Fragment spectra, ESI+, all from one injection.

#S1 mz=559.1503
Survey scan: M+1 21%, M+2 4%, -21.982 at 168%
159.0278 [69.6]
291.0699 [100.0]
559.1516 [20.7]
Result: Ion formula C20H24N8NaO10+; adduct and structure open. Confidence 0.98. RT = 7.7 min

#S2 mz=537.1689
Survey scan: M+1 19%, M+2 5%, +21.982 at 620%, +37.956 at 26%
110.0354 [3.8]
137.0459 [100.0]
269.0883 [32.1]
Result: Ion formula C20H25N8O10+; adduct and structure open. Confidence 0.98. RT = 7.9 min.
Peak formulas, by exact mass: 137.0459 = C5H5N4O+
Structure candidates for C10H12N4O5 [2M+H]+, most likely first: Inosine, O=c1nc[nH]c2c1ncn2C1OC(CO)C(O)C1O (0.30) | 2-(hydroxymethyl)-5-(7H-purin-6-yloxy)oxolane-3,4-diol, OCC1OC(Oc2ncnc3nc[nH]c23)C(O)C1O (0.04) | something else (0.66)

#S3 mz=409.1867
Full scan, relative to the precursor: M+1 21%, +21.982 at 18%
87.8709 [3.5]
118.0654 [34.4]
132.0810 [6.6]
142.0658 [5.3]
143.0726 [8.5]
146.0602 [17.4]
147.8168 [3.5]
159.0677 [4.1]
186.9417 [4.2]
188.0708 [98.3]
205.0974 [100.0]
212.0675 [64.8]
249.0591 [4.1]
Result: Ion formula C22H25N4O4+; adduct and structure open. Confidence 0.92. RT = 8.1 min.
Peak formulas, by exact mass: 118.0654 = C8H8N+ | 132.0810 = C9H10N+ | 142.0658 = C10H8N+ | 146.0602 = C9H8NO+ | 159.0677 = C8H7N4+ | 188.0708 = C11H10NO2+ | 205.0974 = C11H13N2O2+ | 212.0675 = C8H10N3O4+

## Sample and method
Organism or sample type: Mus musculus
Acquired on: Thermo Q Exactive HF hybrid Orbitrap
Time: postnatal day 10
Strain: C57BL/6J
Method: HILIC; SeQuant ZIC-pHILIC (150 x 2.1mm, 5um)
Treatment: vehicle (PBS)
Extract: 80% methanol
Health: normal control
Material: Retina
Dataset: Postnatal hyperglycemia alters amino acid profile in retinas
